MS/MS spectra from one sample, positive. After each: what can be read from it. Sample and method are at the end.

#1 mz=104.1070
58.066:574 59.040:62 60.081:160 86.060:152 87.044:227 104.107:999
Ion formula C5H14NO+; adduct and structure open. RT = 1.8 min Collision energy 40.
Peaks: 58.066: C3H8N+ (loss of C2H6O); 60.081: C3H10N+ (loss of C2H4O); 104.107: precursor

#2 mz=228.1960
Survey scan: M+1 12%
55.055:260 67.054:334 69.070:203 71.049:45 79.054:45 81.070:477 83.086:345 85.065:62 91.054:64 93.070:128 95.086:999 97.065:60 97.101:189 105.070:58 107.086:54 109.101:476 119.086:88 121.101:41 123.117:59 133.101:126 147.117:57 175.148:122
Ion formula C13H26NO2+; adduct and structure open. RT = 3.0 min Collision energy 40.
Peaks: 55.055: C4H7+ (loss of C9H19NO2); 67.054: C5H7+ (loss of C8H19NO2); 69.070: C5H9+ (loss of C8H17NO2); 71.049: C4H7O+ (loss of C9H19NO); 79.054: C6H7+ (loss of C7H19NO2); 81.070: C6H9+ (loss of C7H17NO2); 83.086: C6H11+ (loss of C7H15NO2); 85.065: C5H9O+ (loss of C8H17NO); 91.054: C7H7+ (loss of C6H19NO2); 93.070: C7H9+ (loss of C6H17NO2); 95.086: C7H11+ (loss of C6H15NO2); 97.065: C6H9O+ (loss of C7H17NO); 97.101: C7H13+ (loss of C6H13NO2); 105.070: C8H9+ (loss of C5H17NO2); 107.086: C8H11+ (loss of C5H15NO2); 109.101: C8H13+ (loss of C5H13NO2); 119.086: C9H11+ (loss of C4H15NO2); 121.101: C9H13+ (loss of C4H13NO2); 123.117: C9H15+ (loss of C4H11NO2); 133.101: C10H13+ (loss of C3H13NO2); 147.117: C11H15+ (loss of C2H11NO2); 175.148: C13H19+ (loss of 2 H2O + NH3)

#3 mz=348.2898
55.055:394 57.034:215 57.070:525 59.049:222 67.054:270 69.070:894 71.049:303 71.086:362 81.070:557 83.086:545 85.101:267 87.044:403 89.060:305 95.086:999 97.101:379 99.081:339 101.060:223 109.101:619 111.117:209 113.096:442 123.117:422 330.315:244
Ion formula C22H38NO2+; adduct and structure open. RT = 3.1 min Collision energy 40.
Peaks: 55.055: C4H7+; 57.034: C3H5O+; 57.070: C4H9+; 59.049: C3H7O+; 67.054: C5H7+; 69.070: C5H9+; 71.049: C4H7O+; 71.086: C5H11+; 81.070: C6H9+; 83.086: C6H11+; 85.101: C6H13+; 87.044: C4H7O2+; 95.086: C7H11+; 97.101: C7H13+; 99.081: C6H11O+; 101.060: C5H9O2+; 109.101: C8H13+; 111.117: C8H15+; 113.096: C7H13O+; 123.117: C9H15+

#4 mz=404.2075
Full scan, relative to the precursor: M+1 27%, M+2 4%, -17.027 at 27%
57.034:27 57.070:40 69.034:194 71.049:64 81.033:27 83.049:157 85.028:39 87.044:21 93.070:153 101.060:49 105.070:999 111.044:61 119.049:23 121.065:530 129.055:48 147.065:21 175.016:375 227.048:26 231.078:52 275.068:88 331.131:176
Ion C22H30NO6+, likely [M+NH4]+ of C22H26O6; structure open. RT = 3.2 min Collision energy 40.
Peaks: 69.034: C4H5O+; 71.049: C4H7O+; 83.049: C5H7O+; 93.070: C7H9+; 101.060: C5H9O2+; 105.070: C8H9+; 111.044: C6H7O2+; 121.065: C8H9O+; 129.055: C6H9O3+
Chance of each structure for C22H26O6 [M+NH4]+: Cc1ccc(C2OC3COC(c4ccc(C)cc4)OC3C(C(O)CO)O2)cc1 0.40; Cc1ccc(C2OCC(C(O)C(O)C3COC(c4ccc(C)cc4)O3)O2)cc1 0.09; Cc1ccccc1C1OC2COC(c3ccccc3C)OC2C(C(O)CO)O1 0.04; Cc1ccc(C2OCC(C3OC(c4ccc(C)cc4)OC3C(O)CO)O2)cc1 0.03; none of these 0.44

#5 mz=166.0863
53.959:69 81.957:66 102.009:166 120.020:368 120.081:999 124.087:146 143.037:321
Ion C9H12NO2+, likely [M+H]+ of C9H11NO2; structure open. RT = 3.4 min Collision energy 40.
Peaks: 120.020: C7H4O2+•; 120.081: C8H10N+ (loss of CH2O2)
Chance of each structure for C9H11NO2 [M+H]+: Phenylalanine, NC(Cc1ccccc1)C(=O)O 0.35; none of these 0.65

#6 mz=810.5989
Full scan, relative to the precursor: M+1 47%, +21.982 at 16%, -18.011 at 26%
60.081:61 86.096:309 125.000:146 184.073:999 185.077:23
Level 3: PC 38:4 | C46H84NO8P | [M+H]+. RT = 3.6 min Collision energy 40.
Peaks: 60.081: C3H10N+; 86.096: C5H12N+; 125.000: C2H6O4P+; 184.073: C5H15NO4P+

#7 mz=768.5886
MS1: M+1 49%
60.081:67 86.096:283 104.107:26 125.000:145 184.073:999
Lipid: PC O-36:4 (C44H82NO7P, [M+H]+). RT = 3.6 min Collision energy 40.
Peaks: 60.081: C3H10N+; 86.096: C5H12N+; 125.000: C2H6O4P+; 184.073: C5H15NO4P+

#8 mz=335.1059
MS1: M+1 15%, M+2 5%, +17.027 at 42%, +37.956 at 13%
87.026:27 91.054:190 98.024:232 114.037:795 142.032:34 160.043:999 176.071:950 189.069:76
Penicillin G, C16H18N2O4S, [M+H]+, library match (level 2). SMILES CC1(C)SC2C(NC(=O)Cc3ccccc3)C(=O)N2C1C(=O)O. RT = 3.9 min Collision energy 40.
Peaks: 87.026: C4H7S+; 91.054: C7H7+ benzyl/tropylium; 98.024: C4H4NO2+; 114.037: C5H8NS+; 142.032: C6H8NOS+ (loss of C10H11NO3); 160.043: C6H10NO2S+ (loss of C10H9NO2); 176.071: C10H10NO2+ (loss of C6H9NO2S)

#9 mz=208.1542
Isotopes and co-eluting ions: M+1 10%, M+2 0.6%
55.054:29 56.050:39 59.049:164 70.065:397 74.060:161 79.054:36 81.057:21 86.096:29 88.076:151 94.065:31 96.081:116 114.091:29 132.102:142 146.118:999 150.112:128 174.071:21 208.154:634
Ion formula C9H22NO4+; adduct and structure open. RT = 5.4 min Collision energy 40.
Peaks: 59.049: C3H7O+ (loss of C6H15NO3); 70.065: C4H8N+ (loss of C5H14O4); 74.060: C3H8NO+ (loss of C6H14O3); 88.076: C4H10NO+ (loss of C5H12O3); 96.081: C6H10N+ (loss of C3H12O4); 132.102: C6H14NO2+ (loss of C3H8O2); 146.118: C7H16NO2+ (loss of C2H6O2); 150.112: C6H16NO3+ (loss of C3H6O); 208.154: precursor

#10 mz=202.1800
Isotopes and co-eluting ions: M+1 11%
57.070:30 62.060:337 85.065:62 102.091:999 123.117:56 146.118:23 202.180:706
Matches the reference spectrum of 4-Hydroxy-1-(2-hydroxyethyl)-2,2,6,6-tetramethylpiperidine. Formula C11H23NO2, ion [M+H]+, structure CC1(C)CC(O)CC(C)(C)N1CCO. RT = 5.6 min Collision energy 40.
Peaks: 62.060: C2H8NO+ (loss of C9H16O); 85.065: C5H9O+ (loss of C6H15NO); 102.091: C5H12NO+ (loss of C6H12O); 123.117: C9H15+ (loss of C2H9NO2); 146.118: C7H16NO2+ (loss of C4H8); 202.180: precursor

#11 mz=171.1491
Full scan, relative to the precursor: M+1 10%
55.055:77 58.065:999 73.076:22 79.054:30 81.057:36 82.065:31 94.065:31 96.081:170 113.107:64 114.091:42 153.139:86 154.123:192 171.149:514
Ion C9H19N2O+, likely [M+H]+ of C9H18N2O; structure open. RT = 5.8 min Collision energy 40.
Peaks: 55.055: C4H7+ (loss of C5H12N2O); 58.065: C3H8N+ (loss of C6H11NO); 96.081: C6H10N+ (loss of C3H9NO); 113.107: C6H13N2+ (loss of C3H6O); 114.091: C6H12NO+ (loss of C3H7N); 153.139: C9H17N2+ (loss of H2O); 154.123: C9H16NO+ (loss of NH3); 171.149: precursor
Chance of each structure for C9H18N2O [M+H]+: CC1(C)CC(=NO)CC(C)(C)N1 0.38; none of these 0.62

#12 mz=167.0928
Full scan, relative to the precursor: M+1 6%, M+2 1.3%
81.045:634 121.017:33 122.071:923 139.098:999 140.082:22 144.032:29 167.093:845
Ion formula C7H11N4O+; adduct and structure open. RT = 6.0 min Collision energy 40.
Peaks: 81.045: C4H5N2+ (loss of C3H6N2O); 122.071: C6H8N3+ (loss of CH3NO); 139.098: C6H11N4+ (loss of CO); 167.093: precursor

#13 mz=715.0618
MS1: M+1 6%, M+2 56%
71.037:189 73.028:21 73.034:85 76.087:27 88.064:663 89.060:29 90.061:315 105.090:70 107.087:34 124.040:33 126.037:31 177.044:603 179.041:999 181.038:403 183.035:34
Not annotated. RT = 7.0 min Collision energy 40.

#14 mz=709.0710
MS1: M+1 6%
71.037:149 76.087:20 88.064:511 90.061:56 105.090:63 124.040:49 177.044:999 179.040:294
No annotation. RT = 7.0 min Collision energy 40.

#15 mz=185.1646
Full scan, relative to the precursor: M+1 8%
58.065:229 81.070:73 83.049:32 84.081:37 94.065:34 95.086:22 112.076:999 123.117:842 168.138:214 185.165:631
Ion formula C10H21N2O+; adduct and structure open. RT = 7.1 min Collision energy 40.
Peaks: 58.065: C3H8N+ (loss of C7H13NO); 81.070: C6H9+ (loss of C4H12N2O); 112.076: C6H10NO+ (loss of C4H11N); 123.117: C9H15+ (loss of CH6N2O); 168.138: C10H18NO+ (loss of NH3); 185.165: precursor

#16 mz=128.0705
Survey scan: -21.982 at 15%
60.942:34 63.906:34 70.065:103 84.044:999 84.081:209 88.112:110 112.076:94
Ion formula C6H10NO2+; adduct and structure open. RT = 7.4 min Collision energy 40.
Peaks: 70.065: C4H8N+ (loss of C2H2O2); 84.044: C4H6NO+ (loss of C2H4O); 84.081: C5H10N+ (loss of CO2)

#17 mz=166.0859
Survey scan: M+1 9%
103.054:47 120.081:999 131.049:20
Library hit: Phenylalanine; C9H11NO2; [M+H]+; NC(Cc1ccccc1)C(=O)O. RT = 7.5 min Collision energy 40.
Peaks: 103.054: C8H7+ (loss of CH5NO2); 120.081: C8H10N+ (loss of CH2O2); 131.049: C9H7O+ (loss of H2O + NH3)

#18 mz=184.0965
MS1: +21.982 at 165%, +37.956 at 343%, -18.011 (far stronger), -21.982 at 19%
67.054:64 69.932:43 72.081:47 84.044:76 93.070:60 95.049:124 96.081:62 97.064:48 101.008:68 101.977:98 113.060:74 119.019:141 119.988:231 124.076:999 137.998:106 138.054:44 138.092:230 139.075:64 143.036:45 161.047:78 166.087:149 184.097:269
Ion formula C9H14NO3+; adduct and structure open. RT = 7.9 min Collision energy 40.
Peaks: 67.054: C5H7+ (loss of C4H7NO3); 72.081: C4H10N+ (loss of C5H4O3); 84.044: C4H6NO+ (loss of C5H8O2); 93.070: C7H9+ (loss of C2H5NO3); 95.049: C6H7O+ (loss of C3H7NO2); 96.081: C6H10N+ (loss of C3H4O3); 97.064: C6H9O+ (loss of C3H5NO2); 113.060: C6H9O2+ (loss of C3H5NO); 124.076: C7H10NO+ (loss of C2H4O2); 138.092: C8H12NO+ (loss of CH2O2); 139.075: C8H11O2+ (loss of CH3NO); 166.087: C9H12NO2+ (loss of H2O); 184.097: precursor

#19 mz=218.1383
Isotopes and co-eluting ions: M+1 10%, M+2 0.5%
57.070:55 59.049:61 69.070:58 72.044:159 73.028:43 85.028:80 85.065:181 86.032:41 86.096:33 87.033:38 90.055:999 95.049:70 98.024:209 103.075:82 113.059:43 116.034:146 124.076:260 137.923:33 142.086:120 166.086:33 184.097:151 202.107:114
Ion formula C10H20NO4+; adduct and structure open. RT = 8.0 min Collision energy 40.
Peaks: 57.070: C4H9+ (loss of C6H11NO4); 59.049: C3H7O+ (loss of C7H13NO3); 69.070: C5H9+ (loss of C5H11NO4); 72.044: C3H6NO+ (loss of C7H14O3); 73.028: C3H5O2+ (loss of C7H15NO2); 85.028: C4H5O2+ (loss of C6H15NO2); 85.065: C5H9O+ (loss of C5H11NO3); 90.055: C3H8NO2+ (loss of C7H12O2); 95.049: C6H7O+ (loss of C4H13NO3); 98.024: C4H4NO2+ (loss of C6H16O2); 103.075: C5H11O2+ (loss of C5H9NO2); 113.059: C6H9O2+ (loss of C4H11NO2); 116.034: C4H6NO3+ (loss of C6H14O); 124.076: C7H10NO+ (loss of C3H10O3); 142.086: C7H12NO2+ (loss of C3H8O2); 184.097: C9H14NO3+ (loss of CH6O); 202.107: C9H16NO4+ (loss of CH4)

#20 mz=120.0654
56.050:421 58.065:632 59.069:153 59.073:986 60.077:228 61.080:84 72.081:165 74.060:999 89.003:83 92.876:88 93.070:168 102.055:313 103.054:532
Ion C4H10NO3+, likely [M+H]+ of C4H9NO3; structure open. RT = 8.3 min Collision energy 40.
Peaks: 56.050: C3H6N+ (loss of CH2O2 + H2O); 58.065: C3H8N+ (loss of CH2O3); 74.060: C3H8NO+ (loss of CH2O2); 102.055: C4H8NO2+ (loss of H2O)
Chance of each structure for C4H9NO3 [M+H]+: threonine, CC(O)C(N)C(=O)O 0.38; N-Methylserine, CNC(CO)C(=O)O 0.04; none of these 0.58

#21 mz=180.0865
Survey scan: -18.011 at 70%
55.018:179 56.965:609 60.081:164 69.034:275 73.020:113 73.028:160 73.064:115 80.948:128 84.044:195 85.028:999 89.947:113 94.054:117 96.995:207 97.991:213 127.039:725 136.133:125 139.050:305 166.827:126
Ion formula C6H14NO5+; adduct and structure open. RT = 8.4 min Collision energy 40.
Peaks: 55.018: C3H3O+ (loss of C3H11NO4); 60.081: C3H10N+ (loss of C3H4O5); 69.034: C4H5O+ (loss of C2H9NO4); 73.028: C3H5O2+ (loss of C3H9NO3); 84.044: C4H6NO+ (loss of C2H8O4); 85.028: C4H5O2+ (loss of C2H9NO3); 127.039: C6H7O3+ (loss of 2 H2O + NH3)
Chance of each structure: 1,6-anhydro-b-glucose, OC1C2COC(O2)C(O)C1O as [M+NH4]+ 0.19; 2-amino-2-(hydroxymethyl)oxane-3,4,5-triol, NC1(CO)OCC(O)C(O)C1O as [M+H]+ 0.04; none of these 0.77

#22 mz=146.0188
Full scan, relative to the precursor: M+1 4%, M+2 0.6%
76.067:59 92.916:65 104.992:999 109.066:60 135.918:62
No annotation. RT = 10.0 min Collision energy 40.

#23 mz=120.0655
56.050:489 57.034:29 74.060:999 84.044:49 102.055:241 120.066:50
Ion C4H10NO3+, likely [M+H]+ of C4H9NO3; structure open. RT = 10.1 min Collision energy 40.
Peaks: 56.050: C3H6N+ (loss of CH2O2 + H2O); 74.060: C3H8NO+ (loss of CH2O2); 84.044: C4H6NO+ (loss of 2 H2O); 102.055: C4H8NO2+ (loss of H2O); 120.066: precursor

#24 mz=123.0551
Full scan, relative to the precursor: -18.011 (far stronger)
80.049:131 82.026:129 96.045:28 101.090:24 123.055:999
Ion formula C6H7N2O+; adduct and structure open. RT = 10.8 min Collision energy 40.
Peaks: 80.049: C5H6N+ (loss of HNCO); 96.045: C5H6NO+ (loss of HCN); 123.055: precursor

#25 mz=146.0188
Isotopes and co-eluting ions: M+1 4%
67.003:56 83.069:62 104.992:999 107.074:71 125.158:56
Unknown. RT = 10.9 min Collision energy 40.

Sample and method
Source: Mus musculus
Instrument: Thermo Q Exactive Plus Orbitrap
Genotype: ApoE knockout
Treatment: untreated
Material: bone marrow-derived macrophages
Project: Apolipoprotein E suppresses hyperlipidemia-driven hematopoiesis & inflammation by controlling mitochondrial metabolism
